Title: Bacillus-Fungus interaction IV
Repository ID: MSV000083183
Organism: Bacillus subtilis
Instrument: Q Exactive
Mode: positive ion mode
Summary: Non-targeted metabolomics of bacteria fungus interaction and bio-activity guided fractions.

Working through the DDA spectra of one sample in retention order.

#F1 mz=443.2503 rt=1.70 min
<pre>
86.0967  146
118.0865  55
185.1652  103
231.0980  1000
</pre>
Likely formula C20H34N4O7 ([M+H]+, ion C20H35N4O7+).
Peaks: 231.0980: C9H15N2O5+; 185.1652: C10H21N2O+; 118.0865: C5H12NO2+; 86.0967: C5H12N+
Possible structures for C20H34N4O7 [M+H]+ (probability): CCC(C)C(N)C(=O)NC(C(=O)N1CCCC1C(=O)NC(CC(=O)O)C(=O)O)C(C)C (in silico) 7%; CC(C)CC(N)C(=O)NC(C(=O)N1CCCC1C(=O)NC(CC(=O)O)C(=O)O)C(C)C (in silico) 6%; something else 87%

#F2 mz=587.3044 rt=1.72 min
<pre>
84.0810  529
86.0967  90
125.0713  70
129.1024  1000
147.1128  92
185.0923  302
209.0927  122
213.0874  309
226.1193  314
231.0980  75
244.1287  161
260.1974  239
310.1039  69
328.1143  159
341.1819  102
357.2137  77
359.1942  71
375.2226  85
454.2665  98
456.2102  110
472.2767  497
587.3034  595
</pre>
Ion formula C25H43N6O10+; adduct and structure open. Another ion of the same compound would help confirm this.
Peaks: 587.3034: C25H43N6O10+ (precursor); 472.2767: C21H38N5O7+; 456.2102: C19H30N5O8+; 328.1143: C13H18N3O7+; 310.1039: C13H16N3O6+; 260.1974: C12H26N3O3+; 244.1287: C10H18N3O4+; 231.0980: C9H15N2O5+; 226.1193: C10H16N3O3+; 213.0874: C9H13N2O4+; 209.0927: C10H13N2O3+; 185.0923: C8H13N2O3+; 147.1128: C6H15N2O2+; 129.1024: C6H13N2O+; 125.0713: C6H9N2O+; 86.0967: C5H12N+; 84.0810: C5H10N+

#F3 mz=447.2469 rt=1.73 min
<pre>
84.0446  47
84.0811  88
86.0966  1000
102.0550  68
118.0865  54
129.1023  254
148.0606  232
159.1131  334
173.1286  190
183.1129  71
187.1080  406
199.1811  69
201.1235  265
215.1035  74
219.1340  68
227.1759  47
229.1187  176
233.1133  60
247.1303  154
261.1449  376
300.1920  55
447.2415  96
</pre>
Likely formula C19H34N4O8 ([M+H]+, ion C19H35N4O8+).
Peaks: 447.2415: C19H35N4O8+ (precursor); 300.1920: C14H26N3O4+; 261.1449: C11H21N2O5+; 233.1133: C9H17N2O5+; 229.1187: C10H17N2O4+; 227.1759: C12H23N2O2+; 219.1340: C9H19N2O4+; 215.1035: C9H15N2O4+; 201.1235: C9H17N2O3+; 199.1811: C11H23N2O+; 187.1080: C8H15N2O3+; 183.1129: C9H15N2O2+; 173.1286: C8H17N2O2+; 159.1131: C7H15N2O2+; 148.0606: C5H10NO4+; 129.1023: C6H13N2O+; 118.0865: C5H12NO2+; 102.0550: C4H8NO2+; 86.0966: C5H12N+; 84.0811: C5H10N+; 84.0446: C4H6NO+

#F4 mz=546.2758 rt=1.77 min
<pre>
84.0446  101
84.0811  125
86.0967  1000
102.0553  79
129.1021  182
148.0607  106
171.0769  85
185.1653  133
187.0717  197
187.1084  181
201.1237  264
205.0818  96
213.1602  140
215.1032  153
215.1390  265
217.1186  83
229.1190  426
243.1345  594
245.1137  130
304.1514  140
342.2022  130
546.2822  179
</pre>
Likely formula C23H39N5O10 ([M+H]+, ion C23H40N5O10+).
Peaks: 546.2822: C23H40N5O10+ (precursor); 342.2022: C16H28N3O5+; 304.1514: C12H22N3O6+; 245.1137: C10H17N2O5+; 243.1345: C11H19N2O4+; 229.1190: C10H17N2O4+; 217.1186: C9H17N2O4+; 215.1390: C10H19N2O3+; 215.1032: C9H15N2O4+; 213.1602: C11H21N2O2+; 205.0818: C7H13N2O5+; 201.1237: C9H17N2O3+; 187.1084: C8H15N2O3+; 187.0717: C7H11N2O4+; 185.1653: C10H21N2O+; 171.0769: C7H11N2O3+; 148.0607: C5H10NO4+; 129.1021: C6H13N2O+; 102.0553: C4H8NO2+; 86.0967: C5H12N+; 84.0811: C5H10N+; 84.0446: C4H6NO+

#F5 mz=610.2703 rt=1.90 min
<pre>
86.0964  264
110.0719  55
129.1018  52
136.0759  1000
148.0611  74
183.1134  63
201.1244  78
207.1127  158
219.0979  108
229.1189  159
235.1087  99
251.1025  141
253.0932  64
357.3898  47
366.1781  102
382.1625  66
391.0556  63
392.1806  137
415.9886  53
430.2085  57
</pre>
Likely formula C27H39N5O11 ([M+H]+, ion C27H40N5O11+). Class: Polypeptides.
Peaks: 430.2085: C21H28N5O5+; 392.1806: C19H26N3O6+; 366.1781: C16H24N5O5+; 251.1025: C12H15N2O4+; 235.1087: C12H15N2O3+; 229.1189: C10H17N2O4+; 219.0979: C8H15N2O5+; 207.1127: C11H15N2O2+; 201.1244: C9H17N2O3+; 183.1134: C9H15N2O2+; 136.0759: C8H10NO+; 129.1018: C6H13N2O+; 110.0719: C5H8N3+; 86.0964: C5H12N+
Possible structures for C27H39N5O11 [M+H]+ (probability): CC(C)CC(N)C(=O)NC(CC(=O)O)C(=O)NC(Cc1ccc(O)cc1)C(=O)NC(C)C(=O)NC(CCC(=O)O)C(=O)O (in silico) 9%; CCC(C)C(N)C(=O)NC(CC(=O)O)C(=O)NC(Cc1ccc(O)cc1)C(=O)NC(C)C(=O)NC(CCC(=O)O)C(=O)O (in silico) 5%; something else 86%

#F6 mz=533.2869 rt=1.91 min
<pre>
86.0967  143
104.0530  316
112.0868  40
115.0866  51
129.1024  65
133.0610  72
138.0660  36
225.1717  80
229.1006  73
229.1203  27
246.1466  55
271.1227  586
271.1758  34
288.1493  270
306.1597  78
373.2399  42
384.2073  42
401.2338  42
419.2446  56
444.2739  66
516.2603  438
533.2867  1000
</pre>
Likely formula C21H40N8O6S ([M+H]+, ion C21H41N8O6S+). Class: Polypeptides.
Peaks: 533.2867: C21H41N8O6S+ (precursor); 516.2603: C21H38N7O6S+; 444.2739: C19H38N7O3S+; 419.2446: C17H35N6O4S+; 401.2338: C17H33N6O3S+; 384.2073: C17H30N5O3S+; 246.1466: C11H16N7+; 229.1203: C11H13N6+; 225.1717: C11H21N4O+; 138.0660: C6H8N3O+; 133.0610: C4H9N2O3+; 129.1024: C6H13N2O+; 115.0866: C5H11N2O+; 112.0868: C5H10N3+; 104.0530: C4H10NS+; 86.0967: C5H12N+

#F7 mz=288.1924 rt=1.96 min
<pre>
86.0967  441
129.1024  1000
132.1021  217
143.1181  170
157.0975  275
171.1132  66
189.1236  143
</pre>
Likely formula C13H25N3O4 ([M+H]+, ion C13H26N3O4+).
Peaks: 189.1236: C8H17N2O3+; 171.1132: C8H15N2O2+; 157.0975: C7H13N2O2+; 143.1181: C7H15N2O+; 132.1021: C6H14NO2+; 129.1024: C6H13N2O+; 86.0967: C5H12N+
Possible structures for C13H25N3O4 [M+H]+ (probability): Gly-Val-Leu, CC(C)CC(NC(=O)C(NC(=O)CN)C(C)C)C(=O)O 10%; Gly-Leu-Val, CC(C)CC(NC(=O)CN)C(=O)NC(C(=O)O)C(C)C 8%; Leu-Gly-Val, CC(C)CC(N)C(=O)NCC(=O)NC(C(=O)O)C(C)C 7%; Gly-Ile-Val, CCC(C)C(NC(=O)CN)C(=O)NC(C(=O)O)C(C)C 6%; Gly-Val-Ile, CCC(C)C(NC(=O)C(NC(=O)CN)C(C)C)C(=O)O 5%; something else 64%

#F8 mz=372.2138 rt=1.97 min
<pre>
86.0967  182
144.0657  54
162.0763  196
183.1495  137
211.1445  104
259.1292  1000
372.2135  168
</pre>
Likely formula C17H29N3O6 ([M+H]+, ion C17H30N3O6+).
Peaks: 372.2135: C17H30N3O6+ (precursor); 259.1292: C11H19N2O5+; 211.1445: C11H19N2O2+; 183.1495: C10H19N2O+; 162.0763: C6H12NO4+; 144.0657: C6H10NO3+; 86.0967: C5H12N+
